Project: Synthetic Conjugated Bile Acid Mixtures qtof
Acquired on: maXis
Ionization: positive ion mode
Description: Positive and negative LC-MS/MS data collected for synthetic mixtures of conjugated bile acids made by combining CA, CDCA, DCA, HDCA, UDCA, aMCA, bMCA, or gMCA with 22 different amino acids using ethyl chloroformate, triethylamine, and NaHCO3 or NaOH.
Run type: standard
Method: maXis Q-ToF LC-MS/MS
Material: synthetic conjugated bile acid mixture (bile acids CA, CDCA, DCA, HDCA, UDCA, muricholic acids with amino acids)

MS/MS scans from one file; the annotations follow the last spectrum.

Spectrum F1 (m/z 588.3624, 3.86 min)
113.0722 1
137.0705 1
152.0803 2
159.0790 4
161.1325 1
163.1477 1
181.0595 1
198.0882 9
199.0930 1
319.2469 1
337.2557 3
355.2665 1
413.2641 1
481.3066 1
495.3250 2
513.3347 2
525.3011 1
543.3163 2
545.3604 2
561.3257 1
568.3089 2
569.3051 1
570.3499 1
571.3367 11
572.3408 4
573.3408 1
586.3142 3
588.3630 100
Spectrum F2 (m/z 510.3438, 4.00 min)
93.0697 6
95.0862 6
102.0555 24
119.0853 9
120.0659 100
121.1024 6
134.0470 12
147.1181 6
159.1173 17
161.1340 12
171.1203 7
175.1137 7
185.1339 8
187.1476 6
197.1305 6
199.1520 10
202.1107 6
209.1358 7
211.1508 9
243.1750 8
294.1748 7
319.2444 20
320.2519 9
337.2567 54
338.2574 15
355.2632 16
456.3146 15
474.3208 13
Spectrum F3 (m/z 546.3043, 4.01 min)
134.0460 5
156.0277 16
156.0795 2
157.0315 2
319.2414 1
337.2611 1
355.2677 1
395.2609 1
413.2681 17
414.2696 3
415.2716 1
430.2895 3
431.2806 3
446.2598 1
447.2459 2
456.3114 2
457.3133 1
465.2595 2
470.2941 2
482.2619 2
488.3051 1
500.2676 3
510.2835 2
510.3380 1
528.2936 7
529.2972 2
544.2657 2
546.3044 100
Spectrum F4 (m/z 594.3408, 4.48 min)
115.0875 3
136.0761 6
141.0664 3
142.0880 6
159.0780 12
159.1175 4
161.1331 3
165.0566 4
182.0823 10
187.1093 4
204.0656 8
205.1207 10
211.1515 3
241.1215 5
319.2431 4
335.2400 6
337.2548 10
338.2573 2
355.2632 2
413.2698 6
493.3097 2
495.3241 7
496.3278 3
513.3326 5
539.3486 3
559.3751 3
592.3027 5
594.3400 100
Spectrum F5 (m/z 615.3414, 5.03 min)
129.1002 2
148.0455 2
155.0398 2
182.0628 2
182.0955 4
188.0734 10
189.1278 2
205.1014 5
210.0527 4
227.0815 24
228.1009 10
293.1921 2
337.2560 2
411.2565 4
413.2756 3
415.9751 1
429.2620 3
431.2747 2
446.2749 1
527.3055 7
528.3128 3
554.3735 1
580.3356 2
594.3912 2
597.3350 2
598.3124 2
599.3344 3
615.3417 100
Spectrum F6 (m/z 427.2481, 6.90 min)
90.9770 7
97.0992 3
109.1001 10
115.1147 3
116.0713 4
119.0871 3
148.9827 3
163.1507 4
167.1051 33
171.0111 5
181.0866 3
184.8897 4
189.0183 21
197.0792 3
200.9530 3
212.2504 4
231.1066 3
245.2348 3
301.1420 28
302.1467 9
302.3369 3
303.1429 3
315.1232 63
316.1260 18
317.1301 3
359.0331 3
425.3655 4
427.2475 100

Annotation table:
F1 (588.3624): Ion C30H51N3NaO7+, likely [M+Na]+ of C30H51N3O7; structure open. Estimated probability 0.94.
Fragment ions: m/z 113.0722 C5H9N2O+; m/z 152.0803 C5H11N3NaO+; m/z 159.0790 C9H12NaO+; m/z 161.1325 C12H17+; m/z 181.0595 C6H10N2NaO3+; m/z 198.0882 C8H12N3O3+; m/z 337.2557 C24H33O+; m/z 355.2665 C24H35O2+; m/z 413.2641 C19H38N2NaO6+; m/z 545.3604 C29H50N2NaO6+ loss of HNCO; m/z 571.3367 C30H48N2NaO7+ loss of NH3; m/z 588.3630 C30H51N3NaO7+ precursor
F2 (510.3438): Ion C28H48NO7+, likely [M+H]+ of C28H47NO7; structure open.
Possible structures for C28H47NO7 [M+H]+ (probability): Thr-bMCA, CC(O)C(NC(=O)CCC(C)C1CCC2C3C(O)C(O)C4CC(O)CCC4(C)C3CCC12C)C(=O)O (in silico), p=0.04; Thr-CA, CC(O)C(NC(=O)CCC(C)C1CCC2C3C(O)CC4CC(O)CCC4(C)C3CC(O)C12C)C(=O)O, p=0.03; CC(CCC(=O)NC(CCO)C(=O)O)C1CCC2C3C(O)C(O)C4CC(O)CCC4(C)C3CCC12C (in silico), p=0.03; something else, p=0.90
Fragment ions: m/z 93.0697 C7H9+; m/z 95.0862 C7H11+; m/z 102.0555 C4H8NO2+; m/z 119.0853 C9H11+; m/z 120.0659 C4H10NO3+; m/z 121.1024 C9H13+; m/z 147.1181 C11H15+; m/z 159.1173 C12H15+; m/z 161.1340 C12H17+; m/z 175.1137 C12H15O+; m/z 185.1339 C14H17+; m/z 243.1750 C17H23O+; m/z 456.3146 C28H42NO4+ loss of 3 H2O
F3 (546.3043): [M+Na]+ of C28H45NO8: Asp-CA, CC(CCC(=O)NC(CC(=O)O)C(=O)O)C1CCC2C3C(O)CC4CC(O)CCC4(C)C3CC(O)C12C, or an isomer much like it.
Fragment ions: m/z 134.0460 C4H8NO4+; m/z 156.0277 C4H7NNaO4+; m/z 156.0795 C9H11NNa+; m/z 337.2611 C17H37O6+; m/z 395.2609 C26H35O3+; m/z 413.2681 C24H38NaO4+; m/z 470.2941 C28H40NO5+ loss of H5NaO3; m/z 488.3051 C28H42NO6+ loss of H3NaO2; m/z 500.2676 C26H39NNaO7+ loss of C2H6O; m/z 528.2936 C28H43NNaO7+ loss of H2O; m/z 546.3044 C28H45NNaO8+ precursor
F4 (594.3408): Ion C33H49NNaO7+, likely [M+Na]+ of C33H49NO7; structure open. Estimated probability 0.94.
Possible structures for C33H49NO7 [M+Na]+ (probability): Tyr-CA, CC(CCC(=O)NC(Cc1ccc(O)cc1)C(=O)O)C1CCC2C3C(O)CC4CC(O)CCC4(C)C3CC(O)C12C, p=0.16; Tyr-aMCA, CC(CCC(=O)NC(Cc1ccc(O)cc1)C(=O)O)C1CCC2C3C(O)C(O)C4CC(O)CCC4(C)C3CCC12C (in silico), p=0.12; something else, p=0.72
Fragment ions: m/z 136.0761 C8H10NO+; m/z 142.0880 C7H12NO2+; m/z 159.0780 C9H12NaO+; m/z 159.1175 C12H15+; m/z 161.1331 C12H17+; m/z 165.0566 C9H9O3+; m/z 182.0823 C9H12NO3+; m/z 187.1093 C11H16NaO+; m/z 204.0656 C11H10NO3+; m/z 205.1207 C11H18NaO2+; m/z 241.1215 C14H18NaO2+; m/z 335.2400 C24H31O+; m/z 337.2548 C24H33O+; m/z 495.3241 C27H45NO7+•; m/z 594.3400 C33H49NNaO7+ precursor
F5 (615.3414): Ion C35H48N2NaO6+, likely [M+Na]+ of C35H48N2O6; structure open.
Possible structures for C35H48N2O6 [M+Na]+ (probability): CC(CCC(=O)NC(Cc1c[nH]c2ccccc12)C(=O)O)C1CCC2C3C(O)CC4CC(O)CCC4(C)C3CC(=O)C12C (in silico), p=0.13; CC(CCC(=O)NC(Cc1c[nH]c2ccccc12)C(=O)O)C1CCC2C3C(=O)C(O)C4CC(O)CCC4(C)C3CCC12C (in silico), p=0.04; something else, p=0.83
Fragment ions: m/z 182.0955 C11H13NNa+; m/z 189.1278 C13H17O+; m/z 205.1014 C16H13+; m/z 210.0527 C11H9NNaO2+; m/z 228.1009 C12H15NNaO2+; m/z 293.1921 C21H25O+; m/z 337.2560 C24H33O+; m/z 411.2565 C26H35O4+; m/z 597.3350 C35H46N2NaO5+ loss of H2O; m/z 615.3417 C35H48N2NaO6+ precursor
F6 (427.2481): Ion C24H36NaO5+, likely [M+Na]+ of C24H36O5; structure open. Estimated probability 0.91.
Possible structures for C24H36O5 [M+Na]+ (probability): CCCCC(CC)COC(=O)c1ccccc1C(=O)OCC(CC)CCC(C)=O (in silico), p=0.08; 2-O-octanoyl 1-O-octyl benzene-1,2-dicarboxylate, CCCCCCCCOC(=O)c1ccccc1C(=O)OC(=O)CCCCCCC, p=0.05; something else, p=0.87
Fragment ions: m/z 119.0871 C9H11+; m/z 167.1051 C8H16NaO2+; m/z 181.0866 C10H13O3+; m/z 197.0792 C8H14NaO4+; m/z 301.1420 C16H22NaO4+; m/z 315.1232 C16H20NaO5+; m/z 427.2475 C24H36NaO5+ precursor
